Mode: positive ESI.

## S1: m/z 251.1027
strong (>30%): 146.0599 [C9H8NO+] 174.0549 [C10H8NO2+ (loss of C2H7NO2)] 158.0447 [C6H8NO4+ (loss of C6H7N)] 192.0653 [C10H10NO3+ (loss of C2H5NO)]
medium (5-30%): 130.0498 [C5H8NO3+] 120.0443 [C7H6NO+] 163.0865 [C9H11N2O+ (loss of C3H4O3)] 209.0919 [C10H13N2O3+ (loss of C2H2O)] 150.0549 [C8H8NO2+] 233.0919 [C12H13N2O3+ (loss of H2O)] 211.1439 191.0813 [C10H11N2O2+ (loss of C2H4O2)]
weak (<5%): 147.0632 175.0582 164.0704 [C9H10NO2+ (loss of C3H5NO2)] 136.0756 [C8H10NO+] 251.1025 [C12H15N2O4+ precursor] 173.0709 [C10H9N2O+ (loss of C2H6O3)] 116.0341 [C4H6NO3+]
What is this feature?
[M+H]+ of C12H14N2O4; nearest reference CC(=O)NC(CC(=O)c1ccccc1N)C(=O)O, or a close isomer. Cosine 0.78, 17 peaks. Observed at 142 s.

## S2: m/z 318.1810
strong (>30%): 259.1440 [C15H19N2O2+ (loss of C2H5NO)] 276.1706 [C15H22N3O2+ (loss of C2H2O)] 318.1811 [C17H24N3O3+ precursor]
medium (5-30%): 144.0444 [C9H6NO+] 258.1602 [C15H20N3O+ (loss of C2H4O2)] 260.1476 126.0914 [C7H12NO+] 277.1743 116.0706 [C5H10NO2+] 231.1494 [C14H19N2O+ (loss of C3H5NO2)]
weak (<5%): 129.1021 [C6H13N2O+] 120.0807 262.1186 112.0758 300.1708 203.0816 290.1862 101.0598
Identity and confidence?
C17H24N3O3+; most likely C17H23N3O3 as [M+H]+. No structure assigned. Class: Carboxylic acids and derivatives. (p = 0.97). Observed at 147 s.
Candidates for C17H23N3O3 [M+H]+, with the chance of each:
- 0.17 CC(=O)NCCCCC1NC(=O)C(Cc2ccccc2)NC1=O (in silico)
- 0.83 something else

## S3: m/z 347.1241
strong (>30%): 347.1238 [C17H19N2O6+ precursor]
medium (5-30%): 301.1182 [C16H17N2O4+ (loss of CH2O2)] 287.1024 [C15H15N2O4+ (loss of C2H4O2)] 268.0970 [C16H14NO3+ (loss of CH5NO3)] 269.0919 [C15H13N2O3+ (loss of C2H6O3)] 182.0812 [C9H12NO3+] 286.1076 [C16H16NO4+ (loss of CH3NO2)] 329.1135 [C17H17N2O5+ (loss of H2O)] 311.1028 [C17H15N2O4+ (loss of 2 H2O)] 166.0499 [C8H8NO3+] 319.1289 [C16H19N2O5+ (loss of CO)] 226.0865 [C14H12NO2+] 284.0918 [C16H14NO4+ (loss of CH5NO2)] 241.0971 [C14H13N2O2+] 283.1075 [C16H15N2O3+ (loss of CH2O2 + H2O)]
weak (<5%): 164.0708 [C9H10NO2+] 184.0061 267.1126 [C16H15N2O2+ (loss of CH4O4)] 256.0972 [C15H14NO3+ (loss of C2H5NO3)] 116.0706 [C5H10NO2+] 307.1151 240.1017 [C15H14NO2+] 302.1552 138.0548 [C7H8NO2+] 156.0809 [C11H10N+] 261.1236 [C14H17N2O3+ (loss of C3H2O3)] 258.1125 [C15H16NO3+ (loss of C2H3NO3)] 130.0650 [C9H8N+] 265.0862 302.1027 [C16H16NO5+ (loss of CH3NO)] 169.0858 [C9H13O3+] 285.1231 [C16H17N2O3+ (loss of CH2O3)] 120.0806 [C8H10N+] 291.0642 174.0914 [C11H12NO+] 288.1060
Which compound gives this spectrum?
C17H19N2O6+; most likely C17H18N2O6 as [M+H]+. No structure assigned. (p = 0.78). Observed at 152 s.

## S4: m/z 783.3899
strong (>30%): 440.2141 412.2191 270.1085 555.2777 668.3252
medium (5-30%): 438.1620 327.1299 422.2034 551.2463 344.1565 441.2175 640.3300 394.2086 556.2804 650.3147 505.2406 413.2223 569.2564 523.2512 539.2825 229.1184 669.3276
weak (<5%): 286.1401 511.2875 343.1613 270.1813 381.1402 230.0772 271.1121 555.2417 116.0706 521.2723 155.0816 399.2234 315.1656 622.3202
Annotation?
No annotation. Observed at 155 s.

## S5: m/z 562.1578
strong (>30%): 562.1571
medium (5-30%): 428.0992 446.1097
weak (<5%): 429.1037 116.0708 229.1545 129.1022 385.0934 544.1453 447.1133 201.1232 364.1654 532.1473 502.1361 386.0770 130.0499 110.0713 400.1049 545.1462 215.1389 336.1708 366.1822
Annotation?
Unknown. Observed at 155 s.

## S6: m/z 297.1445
strong (>30%): 192.1019 [C11H14NO2+] 239.1391 [C12H19N2O3+ (loss of C2H2O2)] 134.0964 [C9H12N+]
medium (5-30%): 255.1340 [C12H19N2O4+ (loss of C2H2O)] 197.1284 [C10H17N2O2+] 251.1390 [C13H19N2O3+ (loss of CH2O2)] 209.1285 [C11H17N2O2+ (loss of C3H4O3)] 279.1339 [C14H19N2O4+ (loss of H2O)] 297.1443 [C14H21N2O5+ precursor] 191.1179 [C11H15N2O+] 221.1286 [C12H17N2O2+ (loss of C2H4O3)]
weak (<5%): 193.1054 279.1127 240.1429 237.1233 174.0914 146.0965 193.1336
What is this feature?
C14H21N2O5+; most likely C14H20N2O5 as [M+H]+. No structure assigned. Class: Carboxylic acids and derivatives. (p = 0.98). Observed at 157 s.
Candidates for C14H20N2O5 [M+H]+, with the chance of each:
- 0.11 CC(=O)NC(CCCCn1cccc1C(=O)CO)C(=O)O (in silico)
- 0.03 CC(=O)NC(CCCCn1c(C=O)ccc1CO)C(=O)O (in silico)
- 0.86 something else

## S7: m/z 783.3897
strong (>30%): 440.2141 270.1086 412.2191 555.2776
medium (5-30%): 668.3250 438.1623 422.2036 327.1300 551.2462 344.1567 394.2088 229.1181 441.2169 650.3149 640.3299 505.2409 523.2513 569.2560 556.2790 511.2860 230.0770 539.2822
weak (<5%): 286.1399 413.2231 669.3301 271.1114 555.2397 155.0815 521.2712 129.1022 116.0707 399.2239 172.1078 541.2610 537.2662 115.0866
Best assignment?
Unknown. Observed at 160 s.

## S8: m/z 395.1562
strong (>30%): 335.1237 [C16H19N2O6+ (loss of CH4N2O)] 291.1339 [C15H19N2O4+] 378.1296 [C17H20N3O7+ (loss of NH3)] 352.1503 [C16H22N3O6+ (loss of HNCO)] 175.0866 [C10H11N2O+]
medium (5-30%): 219.0765 [C11H11N2O3+] 217.0974 [C12H13N2O2+] 147.0916 [C9H11N2+] 218.0922 [C11H12N3O2+] 336.1273 247.1443 [C14H19N2O2+] 117.0546 [C5H9O3+] 189.1021 [C11H13N2O+] 379.1326 159.0917 [C10H11N2+] 292.1371
weak (<5%): 185.1076 [C12H13N2+] 252.1344 [C12H18N3O3+] 353.1338 [C16H21N2O7+ (loss of CH2N2)] 317.1129 [C16H17N2O5+ (loss of CH6N2O2)] 334.1396 [C16H20N3O5+ (loss of CH3NO2)] 116.0705 [C5H10NO2+] 173.1072 353.1535 273.1232 235.1075 221.1285 263.1389 245.1276 355.0950 237.1594 129.1022 203.1175 251.1391 395.1560 [C17H23N4O7+ precursor] 173.0711
What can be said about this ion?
Ion formula C17H23N4O7+; adduct and structure open. (p = 0.93). Observed at 165 s.

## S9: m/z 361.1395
strong (>30%): 273.1234 [C15H17N2O3+ (loss of C3H4O3)] 301.1183 [C16H17N2O4+ (loss of C2H4O2)] 283.1077 [C16H15N2O3+ (loss of C2H6O3)] 255.1128 [C15H15N2O2+] 361.1395 [C18H21N2O6+ precursor]
medium (5-30%): 333.1445 [C17H21N2O5+ (loss of CO)] 343.1291 [C18H19N2O5+ (loss of H2O)] 217.1336 [C13H17N2O+] 315.1339 [C17H19N2O4+ (loss of CH2O2)] 178.0863 [C10H12NO2+] 274.1268 297.1234 [C17H17N2O3+ (loss of CH2O2 + H2O)] 245.1286 [C14H17N2O2+] 116.0706 [C5H10NO2+] 227.1179 [C14H15N2O+] 302.1219 218.1371
weak (<5%): 186.1490 170.0600 [C11H8NO+] 271.1077 [C15H15N2O3+ (loss of C3H6O3)] 325.1181 284.1113 289.0643 174.0876 188.0707 334.1478 120.0810 213.1025 263.1394 334.0862 300.1341 130.0651 279.1136
What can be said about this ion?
C18H21N2O6+; most likely C18H20N2O6 as [M+H]+. No structure assigned. (p = 0.95). Observed at 166 s.
Candidates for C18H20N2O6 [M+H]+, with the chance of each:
- 0.09 CC1=C(CCC(=O)O)C(=Cc2[nH]c(C=O)c(C)c2CCC(=O)O)NC1=O (in silico)
- 0.03 Cc1c(-c2[nH]c(C=O)c(CCC(=O)O)c2C)[nH]c(C=O)c1CCC(=O)O (in silico)
- 0.03 Cc1c(C=O)[nH]c(-c2[nH]c(C=O)c(C)c2CCC(=O)O)c1CCC(=O)O (in silico)
- 0.85 something else

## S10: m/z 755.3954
strong (>30%): 229.1548 [C11H21N2O3+] 212.1031 [C9H14N3O3+] 440.2506
medium (5-30%): 184.1081 [C8H14N3O2+]
weak (<5%): 230.1586 167.0817 [C8H11N2O2+] 441.2541 343.1976 195.0764 316.1504 413.2035 423.2227 482.2242 325.1874 397.1348 510.2213 213.1065
Best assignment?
C33H55N8O12+; most likely C33H54N8O12 as [M+H]+. No structure assigned. (p = 0.94). Observed at 173 s.

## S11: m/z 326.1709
strong (>30%): 309.1445 [C15H21N2O5+ (loss of NH3)] 326.1711 [C15H24N3O5+ precursor]
medium (5-30%): 181.0972 [C9H13N2O2+] 116.0706 [C5H10NO2+] 280.1655 [C14H22N3O3+ (loss of CH2O2)] 310.1481 183.1129 [C9H15N2O2+] 282.1447 [C13H20N3O4+ (loss of C2H4O)]
weak (<5%): 263.1390 [C14H19N2O3+ (loss of CH5NO2)] 165.0660 138.0914 283.1651 165.1025 291.1331 308.1603 229.1181 160.0508 164.0707 281.1690 229.1549
Annotation?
C15H24N3O5+; most likely C15H23N3O5 as [M+H]+. No structure assigned. (p = 0.76). Observed at 174 s.

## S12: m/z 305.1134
strong (>30%): 188.0707 [C11H10NO2+] 259.1079 [C14H15N2O3+ (loss of CH2O2)] 159.0918 [C10H11N2+ tryptophan immonium]
medium (5-30%): 130.0652 [C9H8N+ indolylmethyl (quinolinium)] 241.0973 [C14H13N2O2+ (loss of CH2O2 + H2O)] 287.1028 [C15H15N2O4+ (loss of H2O)] 146.0601 [C9H8NO+] 236.0369 205.0972 [C11H13N2O2+] 269.0921 [C15H13N2O3+ (loss of 2 H2O)] 174.0662 187.0867 [C11H11N2O+] 101.0234 [C4H5O3+] 189.0741
weak (<5%): 260.1112 170.0601 [C11H8NO+] 132.0809 [C9H10N+] 160.0950
Annotation?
Neutral formula C15H16N2O5 ([M+H]+); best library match 2-(3-carboxypropanoylamino)-3-indol-3-ylpropanoic acid, SMILES c1cccc2c(CC(NC(=O)CCC(=O)O)C(=O)O)c[nH]c12. No standard was run, so an isomer is possible. Class: Organic acids and derivatives / Carboxylic acids and derivatives. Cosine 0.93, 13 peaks. Observed at 177 s.

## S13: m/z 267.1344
strong (>30%): 134.0964 [C9H12N+] 162.0914 [C10H12NO+] 239.1391 [C12H19N2O3+ (loss of CO)] 197.1285 [C10H17N2O2+ (loss of C3H2O2)]
medium (5-30%): 161.1074 [C10H13N2+] 225.1235 [C11H17N2O3+ (loss of C2H2O)] 221.1285 [C12H17N2O2+ (loss of CH2O2)] 179.1179 [C10H15N2O+ (loss of C3H4O3)] 135.0997 267.1338 [C13H19N2O4+ precursor]
weak (<5%): 155.0815 [C7H11N2O2+] 193.1336 [C11H17N2O+ (loss of C2H2O3)] 240.1427 144.0808 163.0946 203.1178 249.1234 198.1319
Best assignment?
C13H19N2O4+; most likely C13H18N2O4 as [M+H]+. No structure assigned. Class: Carboxylic acids and derivatives. (p = 0.91). Observed at 178 s.
Candidates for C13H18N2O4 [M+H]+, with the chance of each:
- 0.19 CC(=O)NC(CCCCn1cccc1C=O)C(=O)O (in silico)
- 0.81 something else

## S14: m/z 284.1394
strong (>30%): 130.0652 [C9H8N+ indolylmethyl (quinolinium)]
medium (5-30%): 284.1393 [C16H18N3O2+ precursor] 170.0601 [C11H8NO+] 132.0807 [C9H10N+] 131.0685
weak (<5%): 115.0866 [C5H11N2O+] 153.0659 [C7H9N2O2+]
Identity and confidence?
C16H17N3O2, seen as [M+H]+. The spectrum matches cyclo(L-Trp-L-Pro), c1cccc2c(CC3NC(=O)C4CCCN4C3=O)c[nH]c12 (MSI level 2). (Organic acids and derivatives / Carboxylic acids and derivatives). Observed at 180 s.

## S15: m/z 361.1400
strong (>30%): 273.1235 [C15H17N2O3+ (loss of C3H4O3)] 301.1184 [C16H17N2O4+ (loss of C2H4O2)] 283.1078 [C16H15N2O3+ (loss of C2H6O3)] 361.1395 [C18H21N2O6+ precursor] 255.1129 [C15H15N2O2+] 333.1447 [C17H21N2O5+ (loss of CO)]
medium (5-30%): 343.1652 315.1339 [C17H19N2O4+ (loss of CH2O2)] 343.1298 [C18H19N2O5+ (loss of H2O)] 178.0864 [C10H12NO2+] 274.1268 297.1233 [C17H17N2O3+ (loss of CH2O2 + H2O)] 227.1181 [C14H15N2O+] 302.1221 240.1386 [C16H18NO+]
weak (<5%): 271.1075 [C15H15N2O3+ (loss of C3H6O3)] 325.1178 284.1122 213.1024 256.1162 344.1325 334.1476 185.1075 316.1381
What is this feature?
C18H21N2O6+; most likely C18H20N2O6 as [M+H]+. No structure assigned. (p = 0.96). Observed at 207 s.
Candidates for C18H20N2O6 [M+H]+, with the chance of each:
- 0.09 CC1=C(CCC(=O)O)C(=Cc2[nH]c(C=O)c(C)c2CCC(=O)O)NC1=O (in silico)
- 0.03 Cc1c(-c2[nH]c(C=O)c(CCC(=O)O)c2C)[nH]c(C=O)c1CCC(=O)O (in silico)
- 0.03 Cc1c(C=O)[nH]c(-c2[nH]c(C=O)c(C)c2CCC(=O)O)c1CCC(=O)O (in silico)
- 0.85 something else

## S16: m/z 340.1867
strong (>30%): 243.1340 [C11H19N2O4+ (loss of C5H7NO)] 340.1867 [C16H26N3O5+ precursor] 323.0551 297.1808 [C15H25N2O4+ (loss of HNCO)]
medium (5-30%): 323.1602 [C16H23N2O5+ (loss of NH3)] 197.1284 [C10H17N2O2+] 295.0602 138.0914 [C8H12NO+] 199.1077 [C9H15N2O3+] 253.1546 [C13H21N2O3+ (loss of C3H5NO2)] 295.1653 [C15H23N2O4+ (loss of CH3NO)] 181.0971 [C9H13N2O2+] 244.1374
weak (<5%): 130.0652 [C9H8N+] 294.1809 [C15H24N3O3+ (loss of CH2O2)] 277.1548 [C15H21N2O3+ (loss of CH5NO2)] 158.1176 209.0780 298.1841 243.0761 322.0712 225.1234 308.1286 296.1610 164.0704 249.1596 169.1334
Identity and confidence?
Ion formula C16H26N3O5+; adduct and structure open. (p = 0.95). Observed at 212 s.

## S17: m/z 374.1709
strong (>30%): 277.1183 [C14H17N2O4+ (loss of C5H7NO)] 374.1708 [C19H24N3O5+ precursor]
medium (5-30%): 331.1651 [C18H23N2O4+ (loss of HNCO)] 231.1128 [C13H15N2O2+] 138.0913 [C8H12NO+] 357.1442 [C19H21N2O5+ (loss of NH3)] 233.0921 [C12H13N2O3+] 192.1017 [C11H14NO2+] 278.1216 163.0389 [C9H7O3+] 116.0706 [C5H10NO2+] 329.1490 [C18H21N2O4+ (loss of CH3NO)] 287.1388 [C16H19N2O3+ (loss of C3H5NO2)] 181.0970 [C9H13N2O2+]
weak (<5%): 194.0811 186.0914 249.1234 357.0164 321.0391 332.1685 166.0862 203.1181 313.1548 329.0214 165.0662 330.1454 283.1439 123.0806 120.0808
Identity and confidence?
C19H24N3O5+; most likely C19H23N3O5 as [M+H]+. No structure assigned. (p = 0.83). Observed at 213 s.

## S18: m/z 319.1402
strong (>30%): 273.1346 [C14H17N4O2+ (loss of CH2O2)] 205.0721 [C9H9N4O2+]
medium (5-30%): 319.1401 [C15H19N4O4+ precursor] 274.1382 206.0560 [C9H8N3O3+]
weak (<5%): 247.1695 123.0805 206.0759 265.1798 255.1236 178.0612 115.0753 101.0598
What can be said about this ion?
C15H19N4O4+; most likely C15H18N4O4 as [M+H]+. No structure assigned. Class: Carboxylic acids and derivatives. (p = 0.97). Observed at 240 s.
Candidates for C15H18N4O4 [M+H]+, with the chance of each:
- 0.15 CCC(C)C(NC(=O)c1ccc2nc(C)[nH]c(=O)c2n1)C(=O)O (in silico)
- 0.85 something else

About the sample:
Organism: Streptomyces sp.
Acquired on: Q Exactive
Preparation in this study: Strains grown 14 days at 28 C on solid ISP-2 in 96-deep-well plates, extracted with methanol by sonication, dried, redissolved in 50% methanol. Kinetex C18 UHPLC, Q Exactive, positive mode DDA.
Medium: ISP-2 agar
Time: 14 days
Extract: methanol
Method: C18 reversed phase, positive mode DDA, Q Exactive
Material: culture extract
Data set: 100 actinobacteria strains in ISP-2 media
